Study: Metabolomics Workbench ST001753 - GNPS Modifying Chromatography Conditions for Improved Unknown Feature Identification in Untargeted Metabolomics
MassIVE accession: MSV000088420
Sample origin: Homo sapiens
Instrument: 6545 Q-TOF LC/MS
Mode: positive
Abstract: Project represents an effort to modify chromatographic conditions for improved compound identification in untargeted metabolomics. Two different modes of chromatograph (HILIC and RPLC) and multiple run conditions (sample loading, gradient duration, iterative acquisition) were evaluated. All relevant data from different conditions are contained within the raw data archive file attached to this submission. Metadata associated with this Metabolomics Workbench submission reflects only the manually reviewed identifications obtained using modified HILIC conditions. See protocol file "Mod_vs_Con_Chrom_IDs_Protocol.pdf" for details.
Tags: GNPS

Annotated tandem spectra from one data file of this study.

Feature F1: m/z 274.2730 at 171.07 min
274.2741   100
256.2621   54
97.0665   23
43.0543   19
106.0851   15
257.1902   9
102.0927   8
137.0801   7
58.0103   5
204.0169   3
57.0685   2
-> Assigned ions: 256.2621 C16H34NO+, 106.0851 C4H12NO2+, 43.0543 C3H7+. Composition C16H36NO2+; not identified further. Confidence 1.00.
Possible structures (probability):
  Palmitic acid, CCCCCCCCCCCCCCCC(=O)O as [M+NH4]+: 0.30
  Lauryldiethanolamine, CCCCCCCCCCCCN(CCO)CCO as [M+H]+: 0.04
  other: 0.66

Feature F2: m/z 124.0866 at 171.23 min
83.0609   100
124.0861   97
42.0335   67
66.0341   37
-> Assigned ions: 83.0609 C4H7N2+, 66.0341 C4H4N+, 42.0335 C2H4N+. Composition C6H10N3+; not identified further. Class: Organonitrogen compounds. Confidence 1.00.

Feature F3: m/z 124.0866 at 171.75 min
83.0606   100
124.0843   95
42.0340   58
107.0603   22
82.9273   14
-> No confident match or formula.

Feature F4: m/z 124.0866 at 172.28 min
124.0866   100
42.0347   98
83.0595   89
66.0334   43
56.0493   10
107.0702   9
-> Composition C6H10N3+; not identified further. Confidence 1.00.

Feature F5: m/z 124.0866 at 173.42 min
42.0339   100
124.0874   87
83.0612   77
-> Composition C6H10N3+; not identified further. Confidence 1.00.

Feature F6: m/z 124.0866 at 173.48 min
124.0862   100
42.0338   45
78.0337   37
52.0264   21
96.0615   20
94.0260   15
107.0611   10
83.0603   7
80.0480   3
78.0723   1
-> Likely formula C6H9N3 ([M+H]+, ion C6H10N3+). Confidence 0.93.
Possible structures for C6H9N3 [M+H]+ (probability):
  benzene-1,2,4-triamine, Nc1ccc(N)c(N)c1: 0.26
  benzene-1,2,3-triamine, Nc1cccc(N)c1N: 0.13
  pyridin-3-ylmethanediamine, NC(N)c1cccnc1: 0.06
  2,5-dimethylpyrimidin-4-amine, Cc1ncc(C)c(N)n1: 0.05
  other: 0.50

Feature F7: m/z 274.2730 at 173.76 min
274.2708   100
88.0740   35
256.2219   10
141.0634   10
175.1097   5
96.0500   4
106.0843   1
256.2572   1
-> No annotation.

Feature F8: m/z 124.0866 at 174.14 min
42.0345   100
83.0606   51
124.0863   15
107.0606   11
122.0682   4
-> Fragment formulas: 83.0606 C4H7N2+, 42.0345 C2H4N+. Composition C6H10N3+; not identified further. Confidence 1.00.

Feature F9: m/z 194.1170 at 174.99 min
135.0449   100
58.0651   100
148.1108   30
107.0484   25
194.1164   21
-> Likely formula C11H15NO2 ([M+H]+, ion C11H16NO2+). Confidence 0.94.
Possible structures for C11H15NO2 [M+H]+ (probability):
  Butyl 4-aminobenzoate, CCCCOC(=O)c1ccc(N)cc1: 0.34
  other: 0.66

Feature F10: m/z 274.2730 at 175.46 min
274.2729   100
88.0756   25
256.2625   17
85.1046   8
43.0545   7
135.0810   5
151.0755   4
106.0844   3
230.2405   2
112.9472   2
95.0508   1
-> Fragment formulas: 256.2625 C16H34NO+, 88.0756 C4H10NO+, 43.0545 C3H7+. Composition C16H36NO2+; not identified further. Confidence 1.00.
Possible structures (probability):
  Palmitic acid, CCCCCCCCCCCCCCCC(=O)O as [M+NH4]+: 0.30
  Lauryldiethanolamine, CCCCCCCCCCCCN(CCO)CCO as [M+H]+: 0.15
  other: 0.55

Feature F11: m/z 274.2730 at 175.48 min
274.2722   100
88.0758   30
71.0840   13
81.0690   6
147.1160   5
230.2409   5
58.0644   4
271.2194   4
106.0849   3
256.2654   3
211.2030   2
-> Composition C16H36NO2+; not identified further. Confidence 1.00.

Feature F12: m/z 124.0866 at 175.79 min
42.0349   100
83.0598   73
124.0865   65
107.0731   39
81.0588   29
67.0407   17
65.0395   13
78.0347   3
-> Composition C6H10N3+; not identified further. Confidence 1.00.

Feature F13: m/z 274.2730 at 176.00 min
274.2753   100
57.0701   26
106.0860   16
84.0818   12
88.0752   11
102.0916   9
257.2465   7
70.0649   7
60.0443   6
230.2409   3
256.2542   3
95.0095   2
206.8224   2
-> Composition C16H36NO2+; not identified further. Confidence 1.00.

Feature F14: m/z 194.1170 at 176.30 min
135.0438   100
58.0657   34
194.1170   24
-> Main product ions: 135.0438 C8H7O2+, 58.0657 C3H8N+. Likely formula C11H15NO2 ([M+H]+, ion C11H16NO2+). Confidence 0.95.
Possible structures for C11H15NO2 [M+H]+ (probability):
  1,3-Benzodioxolylbutanamine, CCC(N)Cc1ccc2c(c1)OCO2: 0.10
  CNC(C)Cc1cccc(C(=O)O)c1 (in silico): 0.07
  3-[[ethyl(methyl)amino]methyl]benzoic acid, CCN(C)Cc1cccc(C(=O)O)c1: 0.06
  other: 0.77

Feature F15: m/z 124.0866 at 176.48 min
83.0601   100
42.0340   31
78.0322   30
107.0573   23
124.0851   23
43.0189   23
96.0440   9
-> Composition C6H10N3+; not identified further. Confidence 1.00.

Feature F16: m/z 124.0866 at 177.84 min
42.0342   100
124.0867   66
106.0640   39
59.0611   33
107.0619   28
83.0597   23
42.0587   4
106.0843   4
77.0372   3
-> Likely formula C6H9N3 ([M+H]+, ion C6H10N3+). Confidence 0.94.
Possible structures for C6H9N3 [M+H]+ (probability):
  2,4,6-trimethyl-1,3,5-triazine, Cc1nc(C)nc(C)n1: 0.12
  other: 0.88

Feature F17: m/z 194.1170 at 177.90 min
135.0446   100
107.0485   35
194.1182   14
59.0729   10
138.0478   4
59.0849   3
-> Fragment formulas: 135.0446 C8H7O2+, 107.0485 C7H7O+. Composition C11H16NO2+; not identified further. Confidence 1.00.

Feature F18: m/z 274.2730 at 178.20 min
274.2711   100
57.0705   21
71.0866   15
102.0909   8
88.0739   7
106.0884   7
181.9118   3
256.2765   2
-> No annotation.

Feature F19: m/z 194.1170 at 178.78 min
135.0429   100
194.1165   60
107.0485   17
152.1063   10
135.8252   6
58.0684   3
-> Likely formula C11H15NO2 ([M+H]+, ion C11H16NO2+). Confidence 0.97.
Possible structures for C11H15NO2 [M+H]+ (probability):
  Butyl 4-aminobenzoate, CCCCOC(=O)c1ccc(N)cc1: 0.37
  pentyl pyridine-4-carboxylate, CCCCCOC(=O)c1ccncc1: 0.13
  other: 0.50

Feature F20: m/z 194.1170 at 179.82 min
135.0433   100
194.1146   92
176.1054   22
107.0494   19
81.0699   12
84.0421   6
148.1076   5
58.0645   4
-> No annotation.

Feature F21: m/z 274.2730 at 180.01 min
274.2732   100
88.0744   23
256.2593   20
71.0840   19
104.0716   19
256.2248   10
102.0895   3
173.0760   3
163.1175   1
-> Not annotated.

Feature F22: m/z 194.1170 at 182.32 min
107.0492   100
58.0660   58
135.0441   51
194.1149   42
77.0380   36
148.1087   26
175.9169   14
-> Main product ions: 135.0441 C8H7O2+, 107.0492 C7H7O+, 77.0380 C6H5+, 58.0660 C3H8N+. Composition C11H16NO2+; not identified further. Confidence 1.00.

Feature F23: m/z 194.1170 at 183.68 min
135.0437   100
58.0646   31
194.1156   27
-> Likely formula C11H15NO2 ([M+H]+, ion C11H16NO2+). Confidence 0.95.
Possible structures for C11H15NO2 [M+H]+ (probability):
  1,3-Benzodioxolylbutanamine, CCC(N)Cc1ccc2c(c1)OCO2: 0.10
  3-[[ethyl(methyl)amino]methyl]benzoic acid, CCN(C)Cc1cccc(C(=O)O)c1: 0.06
  CNC(C)Cc1cccc(C(=O)O)c1 (in silico): 0.04
  other: 0.80

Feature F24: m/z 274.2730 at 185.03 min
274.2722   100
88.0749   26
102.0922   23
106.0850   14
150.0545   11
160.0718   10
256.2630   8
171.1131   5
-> Composition C16H36NO2+; not identified further. Confidence 1.00.

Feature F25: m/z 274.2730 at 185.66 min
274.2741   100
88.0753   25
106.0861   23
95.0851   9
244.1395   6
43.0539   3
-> Composition C16H36NO2+; not identified further. Confidence 1.00.
Possible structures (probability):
  Palmitic acid, CCCCCCCCCCCCCCCC(=O)O as [M+NH4]+: 0.30
  Lauryldiethanolamine, CCCCCCCCCCCCN(CCO)CCO as [M+H]+: 0.19
  other: 0.51

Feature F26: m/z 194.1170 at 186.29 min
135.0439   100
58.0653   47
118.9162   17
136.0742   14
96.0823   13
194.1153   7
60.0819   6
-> Assigned ions: 135.0439 C8H7O2+, 58.0653 C3H8N+. Likely formula C11H15NO2 ([M+H]+, ion C11H16NO2+). Confidence 0.96.
Possible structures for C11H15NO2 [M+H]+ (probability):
  1,3-Benzodioxolylbutanamine, CCC(N)Cc1ccc2c(c1)OCO2: 0.11
  other: 0.89

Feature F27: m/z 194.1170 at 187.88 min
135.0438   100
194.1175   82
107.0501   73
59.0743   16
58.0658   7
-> Fragments: 135.0438 C8H7O2+, 107.0501 C7H7O+, 58.0658 C3H8N+. Composition C11H16NO2+; not identified further. Confidence 1.00.

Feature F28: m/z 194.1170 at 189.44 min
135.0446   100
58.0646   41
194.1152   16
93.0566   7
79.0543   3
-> Likely formula C11H15NO2 ([M+H]+, ion C11H16NO2+). Confidence 0.94.
Possible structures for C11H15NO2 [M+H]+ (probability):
  pentyl pyridine-4-carboxylate, CCCCCOC(=O)c1ccncc1: 0.11
  other: 0.89

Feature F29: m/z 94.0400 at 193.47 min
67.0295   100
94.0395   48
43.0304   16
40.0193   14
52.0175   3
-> Likely formula C4H3N3 ([M+H]+, ion C4H4N3+). Confidence 0.98.
Possible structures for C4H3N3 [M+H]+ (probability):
  1H-imidazole-5-carbonitrile, N#Cc1cnc[nH]1: 0.08
  2-(aminomethylidene)propanedinitrile, N#CC(C#N)=CN: 0.07
  other: 0.85
